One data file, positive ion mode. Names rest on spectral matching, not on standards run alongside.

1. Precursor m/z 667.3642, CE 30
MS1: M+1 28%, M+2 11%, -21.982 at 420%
strong (>30%): 667.3629 [C29H52N6NaO10+ (precursor)]
medium (5-30%): 425.2374 492.3159 379.2324 538.3230 70.0652 [C4H8N+] 86.0968 [C5H12N+] 312.1524
weak (<5%): 381.2126 448.2894 84.0812 [C5H10N+] 335.2060 494.2952 406.2436 294.1427 [C12H21N3NaO4+] 407.2263 72.0807 [C4H10N+] 520.3085 [C23H47NNaO10+] 266.1494 [C13H20N3O3+] 84.0449 [C4H6NO+] 129.1022 [C6H13N2O+] 474.3011 120.0803 [C8H10N+] 393.2461 [C15H33N6O6+] 136.0762 [C8H10NO+] 268.1273 [C10H19N3NaO4+] 439.2545 102.0554 [C4H8NO2+] 430.6646 259.9227 116.0710 [C5H10NO2+] 74.0602 [C3H8NO+] 396.2125 [C19H30N3O6+] 505.5330 77.9558 354.7637
Interpretation: C29H52N6NaO10+; most likely C29H52N6O10 as [M+Na]+. No structure assigned. Confidence 0.99. RT 8.1 min.

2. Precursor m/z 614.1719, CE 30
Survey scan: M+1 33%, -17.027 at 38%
strong (>30%): 207.0654 [C11H11O4+] 175.0391 [C10H7O3+]
medium (5-30%): 147.0445 [C9H7O2+] 70.0651 119.0491 [C8H7O+]
weak (<5%): 86.0969 181.0497 [C9H9O4+] 72.0808 84.0812 110.0712 120.0806
Interpretation: The ion is C26H32NO16+. Confidence 0.94. RT 8.0 min.

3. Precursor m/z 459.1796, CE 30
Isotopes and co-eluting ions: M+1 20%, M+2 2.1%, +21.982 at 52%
strong (>30%): 329.1166 [C14H21N2O5S+]
medium (5-30%): 441.1689 [C20H29N2O7S+] 241.0532 [C11H13O4S+] 213.0217 [C9H9O4S+] 86.0605 [C4H8NO+] 223.0422 [C11H11O3S+] 86.0969 [C5H12N+] 195.0109 [C9H7O3S+] 72.0808 [C4H10N+]
weak (<5%): 115.0868 [C5H11N2O+] 222.0582 311.1056 293.0964 98.0603 201.1230 142.0865 231.1711 229.1181
Interpretation: C20H31N2O8S+; most likely C20H30N2O8S as [M+H]+. No structure assigned. Confidence 0.97. RT 8.0 min.

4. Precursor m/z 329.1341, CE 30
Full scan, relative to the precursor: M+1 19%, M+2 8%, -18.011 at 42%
strong (>30%): 179.0454 [C8H7N2O3+] 57.0702 [C4H9+] 209.0559 [C9H9N2O4+] 191.0452 311.1245 [C14H19N2O6+]
medium (5-30%): 86.0967 [C5H12N+] 155.0453 [C6H7N2O3+] 125.0345 [C5H5N2O2+] 70.0652 [C4H8N+] 84.0811 [C5H10N+] 85.0654 [C5H9O+] 227.0665 [C9H11N2O5+] 72.0809 [C4H10N+] 157.0854 [C8H13O3+] 151.0500 [C7H7N2O2+] 167.0447 [C7H7N2O3+] 163.9602
Interpretation: C14H21N2O7+; most likely C14H20N2O7 as [M+H]+. No structure assigned. Confidence 0.98. RT 8.1 min.

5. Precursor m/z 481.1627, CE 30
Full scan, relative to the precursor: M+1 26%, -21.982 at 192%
strong (>30%): 481.1615 [C20H30N2NaO8S+ (precursor)]
medium (5-30%): 72.0808 [C4H10N+] 86.0969 [C5H12N+] 351.0994 [C14H20N2NaO5S+] 185.1649 [C10H21N2O+]
weak (<5%): 186.1687 84.0812 [C5H10N+] 73.0842 70.0653 [C4H8N+] 171.0564 87.1000 379.0927 [C15H20N2NaO6S+] 110.0712 463.1504 [C20H28N2NaO7S+] 433.1403 [C19H26N2NaO6S+] 407.0886 [C16H20N2NaO7S+] 213.1604 [C11H21N2O2+] 55.0544 [C4H7+] 214.1630 [C12H24NS+] 129.1021 [C6H13N2O+] 120.0807 [C8H10N+] 334.0710 [C14H17NNaO5S+] 147.1134 [C6H15N2O2+] 269.1617 [C15H22N2NaO+] 251.1506 159.1130 [C7H15N2O2+] 56.0497 [C3H6N+] 350.2160 159.0772 116.0702 139.0844 88.0395 315.1761 58.9958 75.9381 184.1440
Interpretation: C20H30N2NaO8S+; most likely C20H30N2O8S as [M+Na]+. No structure assigned. Another ion of the same compound would help confirm this. Confidence 0.90. RT 8.0 min.

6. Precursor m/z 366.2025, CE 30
strong (>30%): 86.0969 [C5H12N+] 120.0809 [C8H10N+] 72.0807 [C4H10N+] 249.1242 [C13H17N2O3+] 366.1987 [C18H28N3O5+ (precursor)] 208.2675 70.0652 [C4H8N+] 221.1291 [C12H17N2O2+] 84.0812 [C5H10N+] 176.1073 [C11H14NO+]
medium (5-30%): 74.0600 [C3H8NO+] 129.1030 [C6H13N2O+] 219.1350 [C9H19N2O4+] 202.8101 116.0705 [C5H10NO2+] 110.0713 [C5H8N3+] 67.9524
Interpretation: C18H28N3O5+; most likely C18H27N3O5 as [M+H]+. No structure assigned. Confidence 0.91. RT 8.0 min.

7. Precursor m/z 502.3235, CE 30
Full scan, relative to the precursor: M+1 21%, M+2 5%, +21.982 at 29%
strong (>30%): 270.1814 [C13H24N3O3+] 72.0808 [C4H10N+] 86.0969 [C5H12N+] 143.1180 [C7H15N2O+] 171.1131 [C8H15N2O2+] 383.2648 [C19H35N4O4+]
medium (5-30%): 233.1489 [C10H21N2O4+] 185.1648 [C10H21N2O+] 213.1600 [C11H21N2O2+] 355.2723 70.0652 [C4H8N+] 225.1597 [C12H21N2O2+] 84.0810 [C5H10N+] 215.1390 [C10H19N2O3+] 300.1559 [C13H22N3O5+] 332.2175 [C15H30N3O5+] 484.3087
weak (<5%): 129.1021 [C6H13N2O+] 120.0806 116.0701 55.0546 60.0445 110.0711 217.0810 84.0445 314.2079 229.1190 270.2150 284.1998 189.0880 411.3701 147.1124 102.0554 187.1068 96.0937 97.1171
Interpretation: C23H44N5O7+; most likely C23H43N5O7 as [M+H]+. No structure assigned. Likely class: Carboxylic acids and derivatives. Confidence 0.97. RT 8.1 min.

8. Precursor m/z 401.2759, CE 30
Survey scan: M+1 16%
strong (>30%): 72.0808 [C4H10N+] 86.0969 [C5H12N+] 217.1546 [C10H21N2O3+] 157.1338 [C8H17N2O+] 185.1287 [C9H17N2O2+] 185.1652 [C10H21N2O+]
medium (5-30%): 213.1602 [C11H21N2O2+] 284.1955 189.1239 [C8H17N2O3+] 143.0818 [C6H11N2O2+] 70.0652 [C4H8N+] 84.0812 [C5H10N+] 120.0810 [C8H10N+] 136.0766 [C8H10NO+] 143.1184 [C7H15N2O+] 171.1135 [C8H15N2O2+] 231.1715 118.0861 [C5H12NO2+] 288.0986 129.1021 [C6H13N2O+] 116.0709 [C5H10NO2+] 242.0928 191.0846 235.1072 104.0531 130.0867 [C6H12NO2+] 239.1761 [C13H23N2O2+] 214.0980 [C12H12N3O+] 199.1795 383.2019
weak (<5%): 56.0499 [C3H6N+] 87.0555 [C3H7N2O+] 70.0289 [C3H4NO+] 197.0269 124.9702
Interpretation: C19H37N4O5+; most likely C19H36N4O5 as [M+H]+. No structure assigned. Likely class: Polypeptides. Confidence 0.95. RT 8.0 min.
Possible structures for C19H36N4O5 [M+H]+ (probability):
  0.29 CCC(C)C(NC(=O)C(C)N)C(=O)NC(C(=O)NC(C(=O)O)C(C)C)C(C)C
  0.03 CC(C)CC(NC(=O)C(C)N)C(=O)NC(C(=O)NC(C(=O)O)C(C)C)C(C)C (in silico)
  0.68 not listed

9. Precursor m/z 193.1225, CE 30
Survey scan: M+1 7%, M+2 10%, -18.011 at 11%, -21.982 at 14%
strong (>30%): 133.1012 [C10H13+] 193.1224 [C12H17O2+ (precursor)] 175.1118 [C12H15O+]
medium (5-30%): 91.0545 [C7H7+] 147.1170 [C11H15+] 149.0963 [C10H13O+] 105.0697 [C8H9+] 131.0854 [C10H11+] 67.0543 [C5H7+] 93.0704 [C7H9+] 133.0651 [C9H9O+] 119.0858 [C9H11+] 81.0706 [C6H9+] 107.0855 [C8H11+] 79.0546 [C6H7+] 147.0807 [C10H11O+]
weak (<5%): 87.0446 [C4H7O2+] 71.0492 [C4H7O+] 151.1114 [C10H15O+] 121.1010 [C9H13+] 165.1274 125.0598 145.1008 107.9596 83.0494 157.1014 69.0699 107.9670 151.0754 129.0696
Interpretation: The ion is C12H17O2+. Confidence 1.00. RT 8.1 min.

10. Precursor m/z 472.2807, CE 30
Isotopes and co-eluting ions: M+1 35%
strong (>30%): 472.2810 [C26H38N3O5+ (precursor)] 206.1178 [C12H16NO2+]
medium (5-30%): 72.0808 [C4H10N+] 236.1284 [C13H18NO3+] 205.1337 [C12H17N2O+]
weak (<5%): 455.2541 [C26H35N2O5+] 86.0969 [C5H12N+] 235.1439 [C13H19N2O2+] 137.0597 [C8H9O2+] 107.0492 [C7H7O+] 70.0652 [C4H8N+] 276.2071 [C16H26N3O+] 277.1906 [C16H25N2O2+] 307.2023 [C17H27N2O3+] 250.1443 [C14H20NO3+] 84.0812 [C5H10N+] 294.2190 306.2173 [C17H28N3O2+] 112.1118 [C7H14N+] 179.0705 [C10H11O3+] 401.2077 [C22H29N2O5+] 220.1336 [C13H18NO2+] 149.0598 116.0703 209.1276 324.2289 223.1432 129.1020 100.0756 110.0709
Interpretation: C26H38N3O5+; most likely C26H37N3O5 as [M+H]+. No structure assigned. Likely class: Phenols. Confidence 0.94. RT 8.0 min.
Possible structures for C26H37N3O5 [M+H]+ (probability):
  0.12 COc1cc(CCC(=O)NCCCN(CCCCN)C(=O)CCc2ccc(O)cc2)ccc1O (in silico)
  0.05 COc1cc(CCC(=O)N(CCCCN)CCCNC(=O)CCc2ccc(O)cc2)ccc1O (in silico)
  0.83 not listed

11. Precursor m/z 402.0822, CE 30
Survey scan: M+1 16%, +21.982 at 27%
strong (>30%): 356.0766 [C18H14NO7+] 338.0649 86.0968 384.0710 [C19H14NO8+] 366.0612 [C19H12NO7+]
medium (5-30%): 312.0872 [C17H14NO5+] 70.0653 [C4H8N+] 72.0808 296.0555 [C16H10NO5+] 84.0813 310.0729 116.0708 120.0811 [C8H10N+] 241.1207 102.0548 [C4H8NO2+] 342.0616 [C17H12NO7+] 340.0832 110.0719 351.9680 334.3488 84.0451 [C4H6NO+] 66.0222 56.9894 89.0813
Interpretation: C19H16NO9+; most likely C19H15NO9 as [M+H]+. No structure assigned. Confidence 0.93. RT 8.1 min.

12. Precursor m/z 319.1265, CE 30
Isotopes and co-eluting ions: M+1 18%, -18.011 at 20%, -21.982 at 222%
strong (>30%): 319.1266 [C14H20N2NaO5+ (precursor)]
medium (5-30%): 231.1107 [C11H16N2NaO2+]
weak (<5%): 232.0950 [C11H15NNaO3+] 86.0968 [C5H12N+] 277.1156 [C12H18N2NaO4+] 84.0811 [C5H10N+] 301.1170 [C14H18N2NaO4+] 70.0650 [C4H8N+] 210.1382 273.1223 193.0620 120.0809 [C8H10N+] 257.1255 [C13H18N2NaO2+]
Interpretation: C14H20N2NaO5+; most likely C14H20N2O5 as [M+Na]+. No structure assigned. Likely class: Carboxylic acids and derivatives. Confidence 0.91. RT 8.1 min.

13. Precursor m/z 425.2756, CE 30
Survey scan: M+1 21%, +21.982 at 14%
strong (>30%): 425.2767 [C21H37N4O5+ (precursor)] 70.0652 [C4H8N+] 86.0969 [C5H12N+] 310.2124 [C16H28N3O3+] 197.1285 [C10H17N2O2+] 169.1338 [C9H17N2O+] 183.1494 [C10H19N2O+]
medium (5-30%): 72.0808 [C4H10N+] 116.0705 [C5H10NO2+] 229.1549 [C11H21N2O3+] 211.1445 [C11H19N2O2+] 326.2075 [C16H28N3O4+] 110.0713 [C5H8N3+] 120.0809 [C8H10N+] 84.0813 [C5H10N+]
weak (<5%): 282.2180 [C15H28N3O2+] 127.0504 [C5H7N2O2+] 126.0550 [C6H8NO2+] 129.1025 [C6H13N2O+] 244.1087 98.0604 216.1130 266.1147 213.0258 69.0703 152.1084 285.1359 136.0762 84.0449 335.6781 132.0810 97.0713 56.0498 116.1391 104.0536 175.1198
Interpretation: C21H37N4O5+; most likely C21H36N4O5 as [M+H]+. No structure assigned. Confidence 0.96. RT 8.0 min.
Possible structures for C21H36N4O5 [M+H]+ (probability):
  0.11 CC(C)CC(N)C(=O)N1CCCC1C(=O)NC(C(=O)N1CCCC1C(=O)O)C(C)C (in silico)
  0.03 CCC(C)C(N)C(=O)N1CCCC1C(=O)NC(C(=O)N1CCCC1C(=O)O)C(C)C (in silico)
  0.86 not listed

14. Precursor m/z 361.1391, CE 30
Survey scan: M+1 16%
strong (>30%): 361.1391 [C18H21N2O6+ (precursor)] 273.1234 [C15H17N2O3+] 301.1183 [C16H17N2O4+]
medium (5-30%): 255.1130 [C15H15N2O2+] 283.1080 [C16H15N2O3+] 333.1452 [C17H21N2O5+] 343.1275 120.0811 [C8H10N+] 86.0969 [C5H12N+] 315.1343 [C17H19N2O4+] 70.0651 [C4H8N+] 227.1178 [C14H15N2O+] 178.0858 [C10H12NO2+] 84.0810 [C5H10N+] 191.1181 [C11H15N2O+] 199.1232 [C13H15N2+] 210.1829
weak (<5%): 200.0949 213.1011 241.0983 [C14H13N2O2+] 325.1179 [C18H17N2O4+] 297.1230 [C17H17N2O3+] 116.0706 [C5H10NO2+] 168.0657 [C8H10NO3+] 185.1074 [C12H13N2+] 188.0710 [C11H10NO2+] 175.1205 74.0601 130.0654 214.1094 110.0599 351.8390 122.0602
Interpretation: C18H21N2O6+; most likely C18H20N2O6 as [M+H]+. No structure assigned. Confidence 0.93. RT 8.1 min.
Possible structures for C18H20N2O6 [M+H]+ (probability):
  0.09 CC1=C(CCC(=O)O)C(=Cc2[nH]c(C=O)c(C)c2CCC(=O)O)NC1=O (in silico)
  0.03 Cc1c(-c2[nH]c(C=O)c(CCC(=O)O)c2C)[nH]c(C=O)c1CCC(=O)O (in silico)
  0.03 Cc1c(C=O)[nH]c(-c2[nH]c(C=O)c(C)c2CCC(=O)O)c1CCC(=O)O (in silico)
  0.85 not listed

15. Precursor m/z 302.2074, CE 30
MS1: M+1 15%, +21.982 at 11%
strong (>30%): 143.1180 [C7H15N2O+] 86.0969 [C5H12N+] 171.1129 [C8H15N2O2+]
medium (5-30%): 132.1020 [C6H14NO2+] 75.0555 [C2H7N2O+]
Interpretation: C14H28N3O4+; most likely C14H27N3O4 as [M+H]+. No structure assigned. Confidence 0.99. RT 8.1 min.
Possible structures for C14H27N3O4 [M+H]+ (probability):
  0.17 Gly-Ile-Ile, CCC(C)C(NC(=O)C(NC(=O)CN)C(C)CC)C(=O)O
  0.05 Gly-Leu-Ile, CCC(C)C(NC(=O)C(CC(C)C)NC(=O)CN)C(=O)O
  0.04 Gly-Ile-Leu, CCC(C)C(NC(=O)CN)C(=O)NC(CC(C)C)C(=O)O
  0.74 not listed

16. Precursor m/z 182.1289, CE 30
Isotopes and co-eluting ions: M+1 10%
strong (>30%): 182.1290 [C9H16N3O+ (precursor)]
medium (5-30%): 139.0742 [C6H9N3O+•] 126.0663 [C5H8N3O+] 139.9823
weak (<5%): 140.0819 [C6H10N3O+] 116.9661 113.9637 156.9977 154.1348 [C8H16N3+] 112.1116 [C7H14N+] 81.0701 [C6H9+] 152.8517
Interpretation: The ion is C9H16N3O+. May be an in-source fragment. Confidence 0.94. RT 8.1 min.

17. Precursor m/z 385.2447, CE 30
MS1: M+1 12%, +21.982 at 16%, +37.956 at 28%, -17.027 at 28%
strong (>30%): 215.1392 [C10H19N2O3+] 70.0652 [C4H8N+]
medium (5-30%): 86.0969 [C5H12N+] 143.1181 [C7H15N2O+] 72.0808 [C4H10N+] 114.0663 [C4H8N3O+]
weak (<5%): 272.0635 254.1500 84.0811 169.1339 171.1135 116.0703 141.1026
Interpretation: C18H33N4O5+; most likely C18H32N4O5 as [M+H]+. No structure assigned. Likely class: Polypeptides. Confidence 0.98. RT 8.0 min.
Possible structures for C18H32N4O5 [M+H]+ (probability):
  0.13 CCC(C)C(NC(=O)CN)C(=O)N1CCCC1C(=O)NC(C(=O)O)C(C)C (in silico)
  0.05 CC(C)CC(NC(=O)CN)C(=O)N1CCCC1C(=O)NC(C(=O)O)C(C)C (in silico)
  0.82 not listed

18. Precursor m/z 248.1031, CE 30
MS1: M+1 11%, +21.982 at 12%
strong (>30%): 188.0708 [C11H10NO2+]
medium (5-30%): 159.0917 [C10H11N2+ tryptophan immonium] 146.0601 [C9H8NO+] 231.0768 [C12H11N2O3+] 205.0972 [C11H13N2O2+] 185.0715 [C11H9N2O+] 187.0866 [C11H11N2O+] 202.0849
weak (<5%): 144.0806 [C10H10N+] 170.0614 130.0653 [C9H8N+ indolylmethyl (quinolinium)] 202.1020
Interpretation: [M+H]+ of C12H13N3O3; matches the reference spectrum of NC(=O)NC(Cc1c[nH]c2ccccc12)C(=O)O. RT 8.0 min.

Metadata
Mass spectrometer: Thermo Q Exactive Orbitrap
Preparation in this study: Intestinal contents lysed in acetonitrile/methanol/ammonium bicarbonate, proteins precipitated with methanol, dried and reconstituted; RPLC positive mode on Hypersil Gold C18, Q Exactive HF Orbitrap, 30 min gradient.
This injection: run type: pooled QC; chromatography: Reversed phase; Thermo Hypersil GOLD aQ (100 x 2.1mm,1.9um); material: Feces
Project: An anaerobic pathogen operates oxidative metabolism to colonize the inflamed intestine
